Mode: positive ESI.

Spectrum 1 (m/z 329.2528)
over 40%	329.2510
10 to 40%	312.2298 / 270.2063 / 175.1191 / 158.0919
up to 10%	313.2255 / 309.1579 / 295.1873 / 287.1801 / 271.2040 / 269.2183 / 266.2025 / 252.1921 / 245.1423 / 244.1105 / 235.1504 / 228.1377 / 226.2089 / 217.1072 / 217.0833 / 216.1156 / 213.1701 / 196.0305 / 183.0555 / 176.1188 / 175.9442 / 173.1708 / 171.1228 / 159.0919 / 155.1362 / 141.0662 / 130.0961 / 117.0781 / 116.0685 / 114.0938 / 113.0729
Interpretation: Likely formula C16H32N4O3 ([M+H]+, ion C16H33N4O3+). Confidence 0.93. RT = 3.9 min.
Fragment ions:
- 329.2510: precursor
- 313.2255: C15H29N4O3+ (CH4 lost)
- 312.2298: C16H30N3O3+ (NH3 lost)
- 271.2040: C14H27N2O3+ (C2H6N2 lost)
- 270.2063: C15H28NO3+ (CH5N3 lost)
- 213.1701: C10H21N4O+
- 176.1188: C10H14N3+
- 175.1191: C6H15N4O2+
- 171.1228: C7H15N4O+
- 159.0919: C10H11N2+
- 158.0919: C6H12N3O2+
- 141.0662: C6H9N2O2+
- 130.0961: C5H12N3O+
Structure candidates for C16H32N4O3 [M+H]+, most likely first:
- C10:0 N-Acyl Arginine, CCCCCCCCCC(=O)NC(CCCNC(=N)N)C(=O)O (in silico) (0.13)
- none of these (0.87)

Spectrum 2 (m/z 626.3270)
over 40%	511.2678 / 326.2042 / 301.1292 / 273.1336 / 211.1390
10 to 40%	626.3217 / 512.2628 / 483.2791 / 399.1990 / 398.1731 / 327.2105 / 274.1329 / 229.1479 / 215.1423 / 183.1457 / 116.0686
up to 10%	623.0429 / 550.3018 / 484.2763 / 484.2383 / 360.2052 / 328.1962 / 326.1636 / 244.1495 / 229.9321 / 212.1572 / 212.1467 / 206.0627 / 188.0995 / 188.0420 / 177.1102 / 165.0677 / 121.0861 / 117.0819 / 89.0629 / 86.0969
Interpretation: Likely formula C31H43N7O7 ([M+H]+, ion C31H44N7O7+). Confidence 0.92. RT = 4.4 min.
Fragment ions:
- 626.3217: precursor
- 244.1495: C8H18N7O2+
- 215.1423: C15H19O+
- 211.1390: C6H19N4O4+
- 165.0677: C13H9+
- 121.0861: C5H13O3+
- 86.0969: C5H12N+

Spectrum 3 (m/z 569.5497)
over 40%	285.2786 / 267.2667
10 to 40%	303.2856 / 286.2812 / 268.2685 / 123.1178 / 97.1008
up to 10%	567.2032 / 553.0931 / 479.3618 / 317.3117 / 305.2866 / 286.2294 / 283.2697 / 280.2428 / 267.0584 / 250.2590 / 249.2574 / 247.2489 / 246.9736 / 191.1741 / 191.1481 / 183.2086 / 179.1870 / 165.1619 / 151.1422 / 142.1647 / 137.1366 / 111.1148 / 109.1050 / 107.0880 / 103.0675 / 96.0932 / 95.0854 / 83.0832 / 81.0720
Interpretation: Ion formula C36H73O4+; adduct and structure open. Confidence 1.00. RT = 8.2 min.
Fragment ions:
- 305.2866: C21H37O+
- 303.2856: C18H39O3+
- 285.2786: C18H37O2+
- 267.2667: C18H35O+
- 249.2574: C18H33+
- 183.2086: C13H27+
- 123.1178: C9H15+
- 97.1008: C7H13+
- 95.0854: C7H11+

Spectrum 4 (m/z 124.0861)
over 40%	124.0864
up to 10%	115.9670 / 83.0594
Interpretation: Ion formula C6H10N3+; adduct and structure open. May be an in-source fragment. Confidence 0.92. RT = 9.6 min.
Fragment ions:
- 124.0864: precursor
- 83.0594: C4H7N2+ (C2H3N lost)

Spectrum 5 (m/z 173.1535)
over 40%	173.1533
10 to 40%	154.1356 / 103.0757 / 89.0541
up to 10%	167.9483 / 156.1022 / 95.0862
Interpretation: Likely formula C10H20O2 ([M+H]+, ion C10H21O2+). Confidence 0.92. RT = 5.5 min.
Fragment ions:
- 173.1533: precursor
- 103.0757: C5H11O2+ (C5H10 lost)
- 95.0862: C7H11+ (C3H10O2 lost)
Structure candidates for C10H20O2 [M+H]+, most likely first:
- Methyl nonanoate, CCCCCCCCC(=O)OC (0.44)
- Isoamyl isovalerate, CC(C)CCOC(=O)CC(C)C (0.05)
- 2-Methylbutyl isovalerate, CCC(C)COC(=O)CC(C)C (0.05)
- 3-Methylbutyl 2-methylbutanoate, CCC(C)C(=O)OCCC(C)C (0.04)
- none of these (0.42)

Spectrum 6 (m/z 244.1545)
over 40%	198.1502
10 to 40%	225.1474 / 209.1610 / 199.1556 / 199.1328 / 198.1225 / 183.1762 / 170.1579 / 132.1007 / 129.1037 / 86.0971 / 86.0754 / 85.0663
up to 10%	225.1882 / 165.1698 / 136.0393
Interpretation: Ion formula C12H22NO4+; adduct and structure open. Confidence 1.00. RT = 4.5 min.
Fragment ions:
- 199.1328: C11H19O3+ (CH3NO lost)
- 198.1502: C11H20NO2+ (CH2O2 lost)
- 132.1007: C6H14NO2+
- 86.0971: C5H12N+
- 85.0663: C5H9O+

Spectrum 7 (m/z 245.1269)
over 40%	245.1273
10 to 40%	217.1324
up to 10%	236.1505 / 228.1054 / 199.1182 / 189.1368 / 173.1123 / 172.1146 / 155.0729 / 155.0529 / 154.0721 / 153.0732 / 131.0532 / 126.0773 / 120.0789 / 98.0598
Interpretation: Likely formula C14H16N2O2 ([M+H]+, ion C14H17N2O2+). Likely class: Carboxylic acids and derivatives. Confidence 0.96. RT = 2.7 min.
Fragment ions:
- 245.1273: precursor
- 217.1324: C13H17N2O+ (CO lost)
- 189.1368: C12H17N2+ (C2O2 lost)
- 120.0789: C8H10N+
- 98.0598: C5H8NO+
Structure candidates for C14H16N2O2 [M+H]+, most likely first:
- cyclo(L-Phe-D-Pro), O=C1NC(Cc2ccccc2)C(=O)N2CCCC12 (0.46)
- none of these (0.54)

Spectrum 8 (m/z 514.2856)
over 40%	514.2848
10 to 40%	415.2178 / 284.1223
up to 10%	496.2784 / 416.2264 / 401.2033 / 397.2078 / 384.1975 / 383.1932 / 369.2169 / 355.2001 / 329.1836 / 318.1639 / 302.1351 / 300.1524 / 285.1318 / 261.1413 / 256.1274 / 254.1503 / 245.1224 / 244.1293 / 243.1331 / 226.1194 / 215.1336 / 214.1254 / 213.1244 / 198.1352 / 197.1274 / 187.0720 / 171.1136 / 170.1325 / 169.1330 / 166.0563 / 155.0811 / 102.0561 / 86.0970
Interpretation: Likely formula C23H39N5O8 ([M+H]+, ion C23H40N5O8+). Confidence 0.98. RT = 2.3 min.
Fragment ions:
- 514.2848: precursor
- 496.2784: C23H38N5O7+ (H2O lost)
- 415.2178: C18H31N4O7+ (C5H9NO lost)
- 397.2078: C18H29N4O6+
- 329.1836: C14H25N4O5+
- 302.1351: C12H20N3O6+
- 254.1503: C12H20N3O3+
- 245.1224: C9H17N4O4+
- 244.1293: C10H18N3O4+
- 243.1331: C11H19N2O4+
- 226.1194: C10H16N3O3+
- 213.1244: C10H17N2O3+
- 198.1352: C8H16N5O+
- 197.1274: C10H17N2O2+
- 187.0720: C7H11N2O4+
- 171.1136: C8H15N2O2+
- 169.1330: C9H17N2O+
- 155.0811: C7H11N2O2+
- 102.0561: C4H8NO2+
- 86.0970: C5H12N+

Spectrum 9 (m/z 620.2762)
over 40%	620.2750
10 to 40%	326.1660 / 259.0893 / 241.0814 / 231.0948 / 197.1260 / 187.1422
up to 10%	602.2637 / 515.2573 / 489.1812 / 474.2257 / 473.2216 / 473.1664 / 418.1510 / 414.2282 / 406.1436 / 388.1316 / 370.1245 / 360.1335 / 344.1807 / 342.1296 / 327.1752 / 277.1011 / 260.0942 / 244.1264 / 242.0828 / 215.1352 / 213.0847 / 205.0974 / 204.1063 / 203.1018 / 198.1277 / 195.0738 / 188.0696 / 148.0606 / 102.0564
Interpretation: Likely formula C25H41N5O13 ([M+H]+, ion C25H42N5O13+). Confidence 0.94. RT = 1.0 min.
Fragment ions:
- 620.2750: precursor
- 602.2637: C25H40N5O12+ (H2O lost)
- 418.1510: C14H28NO13+
- 370.1245: C15H20N3O8+
- 360.1335: C9H22N5O10+
- 342.1296: C14H20N3O7+
- 241.0814: C10H13N2O5+
- 205.0974: C11H13N2O2+
- 203.1018: C8H15N2O4+
- 188.0696: C11H10NO2+
- 102.0564: C4H8NO2+

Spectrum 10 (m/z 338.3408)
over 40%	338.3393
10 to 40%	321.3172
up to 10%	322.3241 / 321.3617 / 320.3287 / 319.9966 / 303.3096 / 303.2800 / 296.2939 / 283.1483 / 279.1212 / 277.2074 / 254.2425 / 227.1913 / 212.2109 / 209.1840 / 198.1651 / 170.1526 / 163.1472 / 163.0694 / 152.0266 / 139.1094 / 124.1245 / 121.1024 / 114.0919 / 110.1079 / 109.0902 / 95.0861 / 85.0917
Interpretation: Ion formula C22H44NO+; adduct and structure open. Confidence 0.97. RT = 8.5 min.
Fragment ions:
- 338.3393: precursor
- 321.3172: C22H41O+ (NH3 lost)
- 320.3287: C22H42N+ (H2O lost)
- 296.2939: C19H38NO+ (C3H6 lost)
- 170.1526: C10H20NO+
- 163.1472: C12H19+
- 121.1024: C9H13+
- 114.0919: C6H12NO+
- 95.0861: C7H11+

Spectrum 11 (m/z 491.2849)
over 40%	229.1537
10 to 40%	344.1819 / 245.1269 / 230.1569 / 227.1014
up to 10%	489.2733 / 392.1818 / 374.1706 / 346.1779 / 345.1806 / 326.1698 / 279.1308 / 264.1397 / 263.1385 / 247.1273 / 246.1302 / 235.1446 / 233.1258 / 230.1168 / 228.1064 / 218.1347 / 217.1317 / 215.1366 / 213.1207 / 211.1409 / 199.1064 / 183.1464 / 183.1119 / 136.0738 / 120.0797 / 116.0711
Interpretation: Likely formula C25H38N4O6 ([M+H]+, ion C25H39N4O6+). Confidence 0.94. RT = 2.7 min.
Fragment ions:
- 263.1385: C14H19N2O3+
- 229.1537: C11H21N2O3+
- 227.1014: C10H15N2O4+
- 199.1064: C9H15N2O3+
Structure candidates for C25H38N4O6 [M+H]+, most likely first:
- tyrosyl-l-valyl-l-prolyl-l-leucine, CC(C)CC(NC(=O)C1CCCN1C(=O)C(NC(=O)C(N)Cc1ccc(O)cc1)C(C)C)C(=O)O (0.36)
- CCC(C)C(NC(=O)C1CCCN1C(=O)C(NC(=O)C(N)Cc1ccc(O)cc1)C(C)C)C(=O)O (in silico) (0.10)
- none of these (0.54)

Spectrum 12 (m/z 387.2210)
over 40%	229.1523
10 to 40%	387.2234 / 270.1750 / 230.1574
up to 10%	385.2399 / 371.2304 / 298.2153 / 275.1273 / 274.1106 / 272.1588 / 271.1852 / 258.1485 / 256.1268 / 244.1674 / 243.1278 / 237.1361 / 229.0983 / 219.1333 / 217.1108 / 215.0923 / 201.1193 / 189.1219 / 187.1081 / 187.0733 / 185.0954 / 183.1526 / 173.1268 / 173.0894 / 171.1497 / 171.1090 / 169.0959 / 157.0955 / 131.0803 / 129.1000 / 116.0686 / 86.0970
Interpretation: Likely formula C17H30N4O6 ([M+H]+, ion C17H31N4O6+). Likely class: Polypeptides. Confidence 0.97. RT = 1.9 min.
Fragment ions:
- 387.2234: precursor
- 229.1523: C11H21N2O3+
- 219.1333: C9H19N2O4+
- 187.1081: C8H15N2O3+

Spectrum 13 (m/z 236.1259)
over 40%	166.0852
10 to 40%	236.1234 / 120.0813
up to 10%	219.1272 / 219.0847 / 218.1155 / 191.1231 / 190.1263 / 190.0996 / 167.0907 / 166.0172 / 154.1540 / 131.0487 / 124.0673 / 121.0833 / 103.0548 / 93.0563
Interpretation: Tentative: Phe-C4:0 (C13H17NO3, [M+H]+), CCCC(=O)NC(Cc1ccccc1)C(=O)O, or a close isomer. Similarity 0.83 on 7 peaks. RT = 3.5 min.
Fragment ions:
- 166.0852: C9H12NO2+ (C4H6O lost)
- 131.0487: C9H7O+
- 120.0813: C8H10N+
- 103.0548: C8H7+

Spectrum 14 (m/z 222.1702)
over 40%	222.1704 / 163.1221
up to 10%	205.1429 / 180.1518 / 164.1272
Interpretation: Likely formula C11H19N5 ([M+H]+, ion C11H20N5+). Confidence 0.98. RT = 2.0 min.
Fragment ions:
- 222.1704: precursor
- 205.1429: C11H17N4+ (NH3 lost)
- 163.1221: C10H15N2+ (CH5N3 lost)

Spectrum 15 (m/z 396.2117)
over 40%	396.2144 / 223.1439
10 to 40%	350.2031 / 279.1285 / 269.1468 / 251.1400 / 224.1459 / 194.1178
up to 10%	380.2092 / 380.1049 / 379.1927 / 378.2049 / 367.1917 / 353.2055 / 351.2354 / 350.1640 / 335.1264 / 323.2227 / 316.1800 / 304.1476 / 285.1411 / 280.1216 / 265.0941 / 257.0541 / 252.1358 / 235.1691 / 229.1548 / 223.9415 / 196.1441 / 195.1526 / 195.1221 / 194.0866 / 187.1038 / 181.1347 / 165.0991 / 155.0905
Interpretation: Ion formula C19H30N3O6+; adduct and structure open. Confidence 0.98. RT = 3.9 min.
Fragment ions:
- 396.2144: precursor
- 378.2049: C19H28N3O5+ (H2O lost)
- 350.2031: C18H28N3O4+ (CH2O2 lost)
- 304.1476: C12H22N3O6+ (C7H8 lost)
- 285.1411: C13H21N2O5+
- 269.1468: C13H21N2O4+
- 229.1548: C11H21N2O3+
- 223.1439: C12H19N2O2+
- 194.1178: C11H16NO2+

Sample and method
Source: Staphylococcus warneri
Mass spectrometer: maXis
Setting: healthy human skin isolate
Medium: Tryptic Soy Broth
Extract: methanol
Material: bacterial culture supernatant extract
Study: Staphylococcus healthy skin isolates
MassIVE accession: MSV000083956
